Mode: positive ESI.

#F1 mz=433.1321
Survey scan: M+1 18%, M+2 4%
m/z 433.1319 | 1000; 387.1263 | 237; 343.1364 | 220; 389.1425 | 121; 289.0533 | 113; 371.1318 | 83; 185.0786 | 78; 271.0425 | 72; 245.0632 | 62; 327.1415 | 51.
Ion C16H26NaO12+, likely [M+Na]+ of C16H26O12; structure open. Retention 7.8 min. CE 30.
Annotated peaks: 433.1319: C16H26NaO12+ precursor | 389.1425: C15H26NaO10+ loss of CO2 | 387.1263: C15H24NaO10+ loss of CH2O2 | 371.1318: C15H24NaO9+ loss of CH2O3 | 343.1364: C14H24NaO8+ loss of C2H2O4 | 327.1415: C14H24NaO7+ loss of C2H2O5 | 289.0533: C9H14NaO9+ loss of C7H12O3 | 271.0425: C9H12NaO8+ loss of C7H14O4 | 245.0632: C8H14NaO7+ loss of C8H12O5 | 185.0786: C7H14NaO4+

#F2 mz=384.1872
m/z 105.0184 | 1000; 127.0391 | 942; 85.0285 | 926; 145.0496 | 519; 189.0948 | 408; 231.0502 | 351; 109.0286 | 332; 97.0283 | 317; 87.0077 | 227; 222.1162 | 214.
Ion C15H30NO10+, likely [M+NH4]+ of C15H26O10; structure open. Likely class: Organooxygen compounds. Retention 6.3 min. CE 30.
Ranked candidates for C15H26O10 [M+NH4]+: CCCCOCCOC1OC(COC(=O)CC(=O)O)C(O)C(O)C1O (in silico) 0.19 | other 0.81
Annotated peaks: 145.0496: C6H9O4+ | 127.0391: C6H7O3+ | 109.0286: C6H5O2+ | 105.0184: C3H5O4+ | 97.0283: C5H5O2+ | 87.0077: C3H3O3+ | 85.0285: C4H5O2+

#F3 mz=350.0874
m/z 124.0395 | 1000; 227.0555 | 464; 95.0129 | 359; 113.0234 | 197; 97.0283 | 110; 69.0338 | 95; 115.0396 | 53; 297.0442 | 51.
Tentative composition C16H16NO8+. Retention 6.5 min. CE 30.
Annotated peaks: 227.0555: C10H11O6+ loss of C6H5NO2 | 124.0395: C6H6NO2+ | 115.0396: C5H7O3+ | 113.0234: C5H5O3+ | 97.0283: C5H5O2+ | 95.0129: C5H3O2+ | 69.0338: C4H5O+

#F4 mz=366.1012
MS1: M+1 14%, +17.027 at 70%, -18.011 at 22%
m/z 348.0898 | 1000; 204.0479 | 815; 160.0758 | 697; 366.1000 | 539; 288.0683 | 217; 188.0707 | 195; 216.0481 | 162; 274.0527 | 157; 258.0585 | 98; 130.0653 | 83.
The ion is C17H20NO6S+. This ion alone may not settle the call. Retention 6.0 min. CE 30.
Annotated peaks: 366.1000: C17H20NO6S+ precursor | 348.0898: C17H18NO5S+ loss of H2O | 288.0683: C15H14NO3S+ loss of C2H6O3 | 274.0527: C14H12NO3S+ loss of C3H8O3 | 258.0585: C14H12NO2S+ loss of C3H8O4 | 216.0481: C12H10NOS+ loss of C5H10O5 | 204.0479: C11H10NOS+ loss of C6H10O5 | 188.0707: C11H10NO2+ loss of C6H10O4S | 160.0758: C10H10NO+ | 130.0653: C9H8N+

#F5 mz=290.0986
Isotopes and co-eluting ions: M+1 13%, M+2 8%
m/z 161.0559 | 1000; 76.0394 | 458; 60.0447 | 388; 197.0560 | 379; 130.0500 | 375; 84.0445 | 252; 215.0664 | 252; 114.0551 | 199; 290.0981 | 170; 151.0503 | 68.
The ion is C10H16N3O7+. Likely class: Carboxylic acids and derivatives. Retention 9.7 min. CE 30.
Ranked candidates for C10H15N3O7 [M+H]+: NC(CCC(=O)NC(C=O)C(=O)NCC(=O)O)C(=O)O (in silico) 0.19 | other 0.81
Annotated peaks: 290.0981: C10H16N3O7+ precursor | 215.0664: C8H11N2O5+ loss of C2H5NO2 | 197.0560: C8H9N2O4+ loss of C2H7NO3 | 161.0559: C5H9N2O4+ loss of C5H7NO3 | 151.0503: C7H7N2O2+ loss of C3H9NO5 | 130.0500: C5H8NO3+ loss of C5H8N2O4 | 114.0551: C5H8NO2+ loss of C5H8N2O5 | 84.0445: C4H6NO+ | 76.0394: C2H6NO2+ | 60.0447: C2H6NO+

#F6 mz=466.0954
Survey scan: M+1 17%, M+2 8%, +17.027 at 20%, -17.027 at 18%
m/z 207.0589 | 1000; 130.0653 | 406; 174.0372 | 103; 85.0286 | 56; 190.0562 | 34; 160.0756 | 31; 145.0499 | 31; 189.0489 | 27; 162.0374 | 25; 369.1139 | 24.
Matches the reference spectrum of Indolylmethyl glucosinolate. Formula C16H20N2O9S2, ion [M+NH4]+, structure O=S(=O)(O)ON=C(Cc1c[nH]c2ccccc12)SC1OC(CO)C(O)C(O)C1O. (Organic oxygen compounds > Organooxygen compounds). Retention 6.0 min. CE 30.
Annotated peaks: 207.0589: C10H11N2OS+ | 189.0489: C10H9N2S+ | 174.0372: C10H8NS+ | 162.0374: C9H8NS+ | 145.0499: C6H9O4+ | 130.0653: C9H8N+ indolylmethyl (quinolinium) | 85.0286: C4H5O2+

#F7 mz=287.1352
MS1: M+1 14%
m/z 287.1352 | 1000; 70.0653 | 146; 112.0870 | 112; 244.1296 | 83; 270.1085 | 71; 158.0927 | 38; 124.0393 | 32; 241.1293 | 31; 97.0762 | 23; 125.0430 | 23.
Ion C11H19N4O5+, likely [M+H]+ of C11H18N4O5; structure open. Likely class: Carboxylic acids and derivatives. Retention 8.2 min. CE 30.
Annotated peaks: 287.1352: C11H19N4O5+ precursor | 270.1085: C11H16N3O5+ loss of NH3 | 244.1296: C10H18N3O4+ loss of HNCO | 241.1293: C10H17N4O3+ loss of CH2O2 | 158.0927: C6H12N3O2+ loss of C5H7NO3 | 124.0393: C6H6NO2+ loss of C5H13N3O3 | 112.0870: C5H10N3+ loss of C6H9NO5 | 97.0762: C5H9N2+ loss of C6H10N2O5 | 70.0653: C4H8N+

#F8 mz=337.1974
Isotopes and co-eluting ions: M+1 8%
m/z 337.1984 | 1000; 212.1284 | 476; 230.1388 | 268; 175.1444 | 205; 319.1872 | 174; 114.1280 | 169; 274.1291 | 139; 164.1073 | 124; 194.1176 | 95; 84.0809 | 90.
Ion C14H29N2O7+, likely [M+H]+ of C14H28N2O7; structure open. Retention 9.5 min. CE 30.
Annotated peaks: 337.1984: C14H29N2O7+ precursor | 319.1872: C14H27N2O6+ loss of H2O | 274.1291: C12H20NO6+ loss of C2H9NO | 230.1388: C11H20NO4+ loss of C3H9NO3 | 212.1284: C11H18NO3+ loss of C3H11NO4 | 194.1176: C11H16NO2+ loss of C3H13NO5 | 175.1444: C8H19N2O2+ loss of C6H10O5 | 164.1073: C10H14NO+ loss of C4H15NO6 | 114.1280: C7H16N+ | 84.0809: C5H10N+

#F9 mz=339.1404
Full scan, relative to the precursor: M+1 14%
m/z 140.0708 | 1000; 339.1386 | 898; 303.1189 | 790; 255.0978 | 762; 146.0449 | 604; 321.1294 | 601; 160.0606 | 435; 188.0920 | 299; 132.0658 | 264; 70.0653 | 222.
Ion C12H23N2O9+, likely [M+H]+ of C12H22N2O9; structure open. Retention 9.8 min. CE 30.
Ranked candidates for C12H22N2O9 [M+H]+: O=C(O)CN(CCNCC(=O)C(O)C(O)C(O)CO)CC(=O)O (in silico) 0.07 | O=C(O)CN(CCNC1C(O)OC(CO)C(O)C1O)CC(=O)O (in silico) 0.06 | other 0.87
Annotated peaks: 339.1386: C12H23N2O9+ precursor | 321.1294: C12H21N2O8+ loss of H2O | 303.1189: C12H19N2O7+ loss of 2 H2O | 255.0978: C11H15N2O5+ loss of CH8O4 | 188.0920: C8H14NO4+ loss of C4H9NO5 | 160.0606: C6H10NO4+ loss of C6H13NO5 | 146.0449: C5H8NO4+ loss of C7H15NO5 | 140.0708: C7H10NO2+ loss of C5H13NO7 | 132.0658: C5H10NO3+ | 70.0653: C4H8N+

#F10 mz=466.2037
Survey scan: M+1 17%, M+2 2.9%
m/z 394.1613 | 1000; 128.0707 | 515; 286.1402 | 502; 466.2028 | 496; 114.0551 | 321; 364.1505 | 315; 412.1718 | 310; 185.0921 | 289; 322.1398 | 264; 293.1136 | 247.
Ion C18H32N3O11+, likely [M+H]+ of C18H31N3O11; structure open. Retention 10.1 min. CE 30.
Annotated peaks: 466.2028: C18H32N3O11+ precursor | 412.1718: C18H26N3O8+ loss of 3 H2O | 394.1613: C18H24N3O7+ loss of H8O4 | 364.1505: C17H22N3O6+ loss of CH10O5 | 322.1398: C15H20N3O5+ loss of C3H12O6 | 286.1402: C12H20N3O5+ loss of C6H12O6 | 185.0921: C8H13N2O3+ | 128.0707: C6H10NO2+ | 114.0551: C5H8NO2+

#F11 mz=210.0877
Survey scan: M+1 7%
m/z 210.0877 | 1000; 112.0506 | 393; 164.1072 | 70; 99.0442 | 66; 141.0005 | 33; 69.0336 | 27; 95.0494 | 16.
The ion is C9H12N3O3+. Retention 6.4 min. CE 30.
Ranked candidates: Deoxycytidine, N=c1ccn(C2CC(O)C(CO)O2)c(O)n1 as [M+H-H2O]+ 0.30 | 2',3'-Didehydro-2',3'-dideoxycytidine, Nc1ccn(C2C=CC(CO)O2)c(=O)n1 as [M+H]+ 0.07 | other 0.63
Annotated peaks: 210.0877: C9H12N3O3+ precursor | 112.0506: C4H6N3O+ loss of C5H6O2 | 99.0442: C5H7O2+ loss of C4H5N3O | 69.0336: C4H5O+ loss of C5H7N3O2

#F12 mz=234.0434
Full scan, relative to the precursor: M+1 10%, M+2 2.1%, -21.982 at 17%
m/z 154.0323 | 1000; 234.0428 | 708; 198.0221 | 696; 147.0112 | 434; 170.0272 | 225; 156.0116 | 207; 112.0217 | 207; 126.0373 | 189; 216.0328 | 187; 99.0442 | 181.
The ion is C8H12NO5S+. Retention 7.8 min. CE 30.
Annotated peaks: 234.0428: C8H12NO5S+ precursor | 216.0328: C8H10NO4S+ loss of H2O | 198.0221: C8H8NO3S+ loss of 2 H2O | 170.0272: C7H8NO2S+ loss of CH2O2 + H2O | 156.0116: C6H6NO2S+ loss of C2H6O3 | 154.0323: C7H8NOS+ loss of CH4O4 | 147.0112: C5H7O3S+ loss of C3H5NO2 | 126.0373: C6H8NS+ loss of C2H4O5 | 112.0217: C5H6NS+ loss of C3H6O5 | 99.0442: C5H7O2+ loss of C3H5NO3S

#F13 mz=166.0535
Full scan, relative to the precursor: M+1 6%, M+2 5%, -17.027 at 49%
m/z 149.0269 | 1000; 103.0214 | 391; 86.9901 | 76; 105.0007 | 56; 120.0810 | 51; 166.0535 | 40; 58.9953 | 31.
The ion is C5H12NO3S+. Likely class: Carboxylic acids and derivatives. Retention 7.9 min. CE 30.
Annotated peaks: 166.0535: C5H12NO3S+ precursor | 149.0269: C5H9O3S+ loss of NH3 | 105.0007: C3H5O2S+ loss of C2H7NO | 103.0214: C4H7OS+ loss of CH5NO2 | 86.9901: C3H3OS+ loss of C2H9NO2

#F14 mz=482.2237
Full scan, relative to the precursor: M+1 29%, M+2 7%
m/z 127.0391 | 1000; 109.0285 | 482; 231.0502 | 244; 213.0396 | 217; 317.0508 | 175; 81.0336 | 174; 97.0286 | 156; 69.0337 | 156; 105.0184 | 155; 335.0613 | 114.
Ion C20H36NO12+, likely [M+NH4]+ of C20H32O12; structure open. Retention 6.4 min. CE 30.
Annotated peaks: 231.0502: C9H11O7+ | 213.0396: C9H9O6+ | 127.0391: C6H7O3+ | 109.0285: C6H5O2+ | 105.0184: C3H5O4+ | 97.0286: C5H5O2+ | 81.0336: C5H5O+ | 69.0337: C4H5O+

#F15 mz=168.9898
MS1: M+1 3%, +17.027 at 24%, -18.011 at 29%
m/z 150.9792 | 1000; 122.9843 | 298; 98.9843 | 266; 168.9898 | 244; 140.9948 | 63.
Ion C3H6O6P+, likely [M+H]+ of C3H5O6P; structure open. Retention 9.0 min. CE 30.
Ranked candidates for C3H5O6P [M+H]+: Phosphoenolpyruvate, C=C(OP(=O)(O)O)C(=O)O 0.30 | O=CC(C=O)OP(=O)(O)O (in silico) 0.06 | O=C(CO)C(=O)P(=O)(O)O (in silico) 0.04 | Phosphonopyruvate, O=C(O)C(=O)CP(=O)(O)O 0.04 | other 0.56
Annotated peaks: 168.9898: C3H6O6P+ precursor | 150.9792: C3H4O5P+ loss of H2O | 140.9948: C2H6O5P+ loss of CO | 122.9843: C2H4O4P+ loss of CH2O2 | 98.9843: H4O4P+ loss of C3H2O2

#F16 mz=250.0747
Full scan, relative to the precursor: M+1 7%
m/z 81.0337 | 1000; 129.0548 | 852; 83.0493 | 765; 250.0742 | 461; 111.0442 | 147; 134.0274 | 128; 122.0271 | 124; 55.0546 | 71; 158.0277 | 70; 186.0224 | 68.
Ion C9H16NO5S+, likely [M+H]+ of C9H15NO5S; structure open. Likely class: Carboxylic acids and derivatives. Retention 8.6 min. CE 30.
Annotated peaks: 250.0742: C9H16NO5S+ precursor | 186.0224: C7H8NO3S+ loss of C2H8O2 | 158.0277: C6H8NO2S+ loss of C3H8O3 | 134.0274: C4H8NO2S+ loss of C5H8O3 | 129.0548: C6H9O3+ loss of C3H7NO2S | 122.0271: C3H8NO2S+ loss of C6H8O3 | 111.0442: C6H7O2+ loss of C3H9NO3S | 83.0493: C5H7O+ loss of C4H9NO4S | 81.0337: C5H5O+ loss of C4H11NO4S | 55.0546: C4H7+ loss of C5H9NO5S

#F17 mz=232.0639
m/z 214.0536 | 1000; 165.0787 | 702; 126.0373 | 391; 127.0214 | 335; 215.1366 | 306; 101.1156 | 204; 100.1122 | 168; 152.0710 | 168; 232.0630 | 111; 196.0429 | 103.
C9H14NO4S+ fits the precursor and fragments; [M+H]+ of C9H13NO4S. Structure not assigned. Retention 6.7 min. CE 30.
Annotated peaks: 232.0630: C9H14NO4S+ precursor | 214.0536: C9H12NO3S+ loss of H2O | 196.0429: C9H10NO2S+ loss of 2 H2O | 165.0787: C9H11NO2+• | 152.0710: C8H10NO2+ loss of CH4O2S | 127.0214: C6H7OS+ loss of C3H7NO3 | 126.0373: C6H8NS+ loss of C3H6O4 | 100.1122: C6H14N+ loss of C3O4S

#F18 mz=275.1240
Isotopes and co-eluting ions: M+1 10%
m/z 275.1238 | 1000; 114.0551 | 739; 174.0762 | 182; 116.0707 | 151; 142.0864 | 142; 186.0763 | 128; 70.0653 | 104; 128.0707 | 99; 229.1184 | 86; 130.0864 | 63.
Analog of Deoxymugineic acid (DMA) (O=C(O)C(O)CCNC(CCN1CCC1C(=O)O)C(=O)O); mass difference -30.0106, -CH2O. Likely C11H18N2O6, observed as [M+H]+. Treat the relationship as a lead only. Retention 9.6 min. CE 30.
Annotated peaks: 275.1238: C11H19N2O6+ precursor | 229.1184: C10H17N2O4+ loss of CH2O2 | 186.0763: C8H12NO4+ loss of C3H7NO2 | 174.0762: C7H12NO4+ loss of C4H7NO2 | 142.0864: C7H12NO2+ loss of C4H7NO4 | 130.0864: C6H12NO2+ loss of C5H7NO4 | 128.0707: C6H10NO2+ loss of C5H9NO4 | 116.0707: C5H10NO2+ loss of C6H9NO4 | 114.0551: C5H8NO2+ loss of C6H11NO4 | 70.0653: C4H8N+

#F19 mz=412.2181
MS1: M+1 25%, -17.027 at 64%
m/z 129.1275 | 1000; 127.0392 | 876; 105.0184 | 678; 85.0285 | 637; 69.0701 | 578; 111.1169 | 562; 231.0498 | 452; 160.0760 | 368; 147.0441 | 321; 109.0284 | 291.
The ion is C17H34NO10+. Likely class: Fatty Acyls. Retention 6.7 min. CE 30.
Annotated peaks: 160.0760: C10H10NO+ | 147.0441: C9H7O2+ | 129.1275: C8H17O+ | 127.0392: C6H7O3+ | 111.1169: C8H15+ | 109.0284: C6H5O2+ | 105.0184: C3H5O4+ | 85.0285: C4H5O2+ | 69.0701: C5H9+

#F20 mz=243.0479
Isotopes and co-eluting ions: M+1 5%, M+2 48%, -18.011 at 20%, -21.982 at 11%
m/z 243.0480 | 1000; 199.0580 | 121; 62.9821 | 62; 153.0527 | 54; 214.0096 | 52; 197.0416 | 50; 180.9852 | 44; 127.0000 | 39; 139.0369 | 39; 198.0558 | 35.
Ion C8H12NaO7+, likely [M+Na]+ of C8H12O7; structure open. Retention 7.7 min. CE 30.
Annotated peaks: 243.0480: C8H12NaO7+ precursor | 199.0580: C7H12NaO5+ loss of CO2 | 197.0416: C7H10NaO5+ loss of CH2O2 | 153.0527: C6H10NaO3+ loss of C2H2O4 | 139.0369: C5H8NaO3+ loss of C3H4O4 | 127.0000: C3H4NaO4+ loss of C5H8O3

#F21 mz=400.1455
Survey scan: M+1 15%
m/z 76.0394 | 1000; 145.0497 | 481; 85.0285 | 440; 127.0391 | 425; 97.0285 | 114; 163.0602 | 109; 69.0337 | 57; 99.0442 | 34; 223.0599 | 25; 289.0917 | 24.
Ion C14H26NO12+, likely [M+H]+ of C14H25NO12; structure open. Retention 8.3 min. CE 30.
Annotated peaks: 163.0602: C6H11O5+ | 145.0497: C6H9O4+ | 127.0391: C6H7O3+ | 97.0285: C5H5O2+ | 85.0285: C4H5O2+ | 76.0394: C2H6NO2+ | 69.0337: C4H5O+

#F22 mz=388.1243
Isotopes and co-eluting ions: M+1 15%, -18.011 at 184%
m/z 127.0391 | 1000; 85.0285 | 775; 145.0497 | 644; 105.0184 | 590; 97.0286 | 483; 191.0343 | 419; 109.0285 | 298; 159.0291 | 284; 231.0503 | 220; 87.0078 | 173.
Ion C16H22NO10+, likely [M+NH4]+ of C16H18O10; structure open. Retention 6.0 min. CE 30.
Ranked candidates for C16H18O10 [M+NH4]+: O=C(O)CC(=O)OCC1OC(OC(=O)c2ccccc2)C(O)C(O)C1O (in silico) 0.15 | O=Cc1ccccc1OC1OC(COC(=O)CC(=O)O)C(O)C(O)C1O (in silico) 0.03 | other 0.82
Annotated peaks: 231.0503: C9H11O7+ loss of C7H11NO3 | 191.0343: C10H7O4+ loss of C6H15NO6 | 159.0291: C6H7O5+ | 145.0497: C6H9O4+ | 127.0391: C6H7O3+ | 109.0285: C6H5O2+ | 105.0184: C3H5O4+ | 97.0286: C5H5O2+ | 87.0078: C3H3O3+ | 85.0285: C4H5O2+

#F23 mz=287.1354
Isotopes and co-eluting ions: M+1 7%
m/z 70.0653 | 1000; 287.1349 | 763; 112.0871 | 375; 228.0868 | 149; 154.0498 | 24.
The ion is C11H19N4O5+. Likely class: Carboxylic acids and derivatives. Retention 8.9 min. CE 30.
Annotated peaks: 287.1349: C11H19N4O5+ precursor | 228.0868: C10H14NO5+ loss of CH5N3 | 112.0871: C5H10N3+ loss of C6H9NO5 | 70.0653: C4H8N+

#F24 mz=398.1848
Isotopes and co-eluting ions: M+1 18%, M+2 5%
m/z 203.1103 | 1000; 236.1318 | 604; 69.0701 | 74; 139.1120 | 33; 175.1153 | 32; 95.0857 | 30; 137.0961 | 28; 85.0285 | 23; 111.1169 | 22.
Tentative composition C16H32NO8S+. Retention 5.9 min. CE 30.
Annotated peaks: 236.1318: C10H22NO3S+ loss of C6H10O5 | 203.1103: C10H19O2S+ loss of C6H13NO6 | 69.0701: C5H9+

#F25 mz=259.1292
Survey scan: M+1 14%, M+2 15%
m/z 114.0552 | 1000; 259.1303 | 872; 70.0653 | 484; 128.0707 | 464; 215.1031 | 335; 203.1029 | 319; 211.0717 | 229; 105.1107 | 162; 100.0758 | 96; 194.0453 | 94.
The ion is C11H19N2O5+. Likely class: Carboxylic acids and derivatives. Retention 9.4 min. CE 30.
Annotated peaks: 259.1303: C11H19N2O5+ precursor | 215.1031: C9H15N2O4+ loss of C2H4O | 211.0717: C9H11N2O4+ loss of C2H8O | 203.1029: C8H15N2O4+ loss of C3H4O | 128.0707: C6H10NO2+ loss of C5H9NO3 | 114.0552: C5H8NO2+ loss of C6H11NO3 | 100.0758: C5H10NO+ loss of C6H9NO4 | 70.0653: C4H8N+ loss of C7H11NO5

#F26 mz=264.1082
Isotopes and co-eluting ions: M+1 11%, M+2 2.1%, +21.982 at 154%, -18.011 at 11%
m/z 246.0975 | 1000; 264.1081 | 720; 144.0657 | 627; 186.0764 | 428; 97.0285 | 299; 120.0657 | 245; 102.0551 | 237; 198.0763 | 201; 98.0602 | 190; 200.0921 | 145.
The ion is C10H18NO7+. Retention 8.8 min. CE 30.
Annotated peaks: 264.1081: C10H18NO7+ precursor | 246.0975: C10H16NO6+ loss of H2O | 200.0921: C9H14NO4+ loss of CH2O2 + H2O | 198.0763: C9H12NO4+ loss of CH6O3 | 186.0764: C8H12NO4+ loss of C2H6O3 | 144.0657: C6H10NO3+ loss of C4H8O4 | 120.0657: C4H10NO3+ loss of C6H8O4 | 102.0551: C4H8NO2+ loss of C6H10O5 | 98.0602: C5H8NO+ loss of C5H10O6 | 97.0285: C5H5O2+ loss of C5H13NO5

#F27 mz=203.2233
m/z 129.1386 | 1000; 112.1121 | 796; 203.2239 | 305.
The ion is C10H27N4+. Likely class: Organonitrogen compounds. Retention 7.4 min. CE 30.
Ranked candidates for C10H26N4 [M+H]+: Spermine, NCCCNCCCCNCCCN 0.15 | Thermospermine, NCCCCNCCCNCCCN 0.04 | other 0.81
Annotated peaks: 203.2239: C10H27N4+ precursor | 129.1386: C7H17N2+ loss of C3H10N2

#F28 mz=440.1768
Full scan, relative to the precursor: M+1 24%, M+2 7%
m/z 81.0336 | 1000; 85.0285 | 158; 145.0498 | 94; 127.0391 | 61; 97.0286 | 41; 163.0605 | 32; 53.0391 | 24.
Ion C17H30NO12+, likely [M+NH4]+ of C17H26O12; structure open. Likely class: Organooxygen compounds. Retention 7.1 min. CE 30.
Annotated peaks: 145.0498: C6H9O4+ | 127.0391: C6H7O3+ | 97.0286: C5H5O2+ | 85.0285: C4H5O2+ | 81.0336: C5H5O+

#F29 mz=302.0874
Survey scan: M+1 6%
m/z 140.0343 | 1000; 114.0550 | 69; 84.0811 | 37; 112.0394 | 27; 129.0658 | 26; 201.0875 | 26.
Ion C12H16NO8+, likely [M+H]+ of C12H15NO8; structure open. Retention 10.0 min. CE 30.
Annotated peaks: 140.0343: C6H6NO3+ loss of C6H10O5 | 114.0550: C5H8NO2+ loss of C7H8O6

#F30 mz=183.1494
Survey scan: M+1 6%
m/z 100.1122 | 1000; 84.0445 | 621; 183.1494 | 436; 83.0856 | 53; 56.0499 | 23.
The ion is C10H19N2O+. May be an in-source fragment. Retention 6.7 min. CE 30.
Annotated peaks: 183.1494: C10H19N2O+ precursor | 100.1122: C6H14N+ loss of C4H5NO | 84.0445: C4H6NO+ loss of C6H13N | 83.0856: C6H11+ loss of C4H8N2O

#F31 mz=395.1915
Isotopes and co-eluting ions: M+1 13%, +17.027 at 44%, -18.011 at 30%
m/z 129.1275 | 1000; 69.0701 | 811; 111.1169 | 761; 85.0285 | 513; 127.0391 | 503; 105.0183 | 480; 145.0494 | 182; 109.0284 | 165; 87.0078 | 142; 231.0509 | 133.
Ion C17H31O10+, likely [M+H]+ of C17H30O10; structure open. Likely class: Fatty Acyls. Retention 6.6 min. CE 30.
Annotated peaks: 145.0494: C6H9O4+ | 129.1275: C8H17O+ | 127.0391: C6H7O3+ | 111.1169: C8H15+ | 109.0284: C6H5O2+ | 105.0183: C3H5O4+ | 87.0078: C3H3O3+ | 85.0285: C4H5O2+ | 69.0701: C5H9+

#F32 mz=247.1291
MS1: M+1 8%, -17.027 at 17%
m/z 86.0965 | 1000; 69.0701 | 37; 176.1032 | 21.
Ion C10H19N2O5+, likely [M+H]+ of C10H18N2O5; structure open. Likely class: Carboxylic acids and derivatives. Retention 7.9 min. CE 30.
Ranked candidates for C10H18N2O5 [M+H]+: Ile-Asp, CCC(C)C(N)C(=O)NC(CC(=O)O)C(=O)O 0.46 | Leu-Asp, CC(C)CC(N)C(=O)NC(CC(=O)O)C(=O)O 0.06 | other 0.48
Annotated peaks: 86.0965: C5H12N+ loss of C5H7NO5

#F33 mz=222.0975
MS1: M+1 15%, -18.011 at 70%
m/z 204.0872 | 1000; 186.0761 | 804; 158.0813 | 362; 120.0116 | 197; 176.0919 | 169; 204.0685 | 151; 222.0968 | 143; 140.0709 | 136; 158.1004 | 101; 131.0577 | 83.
Ion C8H16NO6+, likely [M+H]+ of C8H15NO6; structure open. Retention 8.2 min. CE 30.
Annotated peaks: 222.0968: C8H16NO6+ precursor | 204.0872: C8H14NO5+ loss of H2O | 186.0761: C8H12NO4+ loss of 2 H2O | 176.0919: C7H14NO4+ loss of CH2O2 | 158.0813: C7H12NO3+ loss of CH2O2 + H2O | 140.0709: C7H10NO2+ loss of CH6O4

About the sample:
Species: Arabidopsis thaliana
Acquired on: Thermo Q Exactive HF hybrid Orbitrap
Method: HILIC amide, positive mode
Material: plant tissue
Dataset: Arabidopsis Nit1 knockout metabolomics
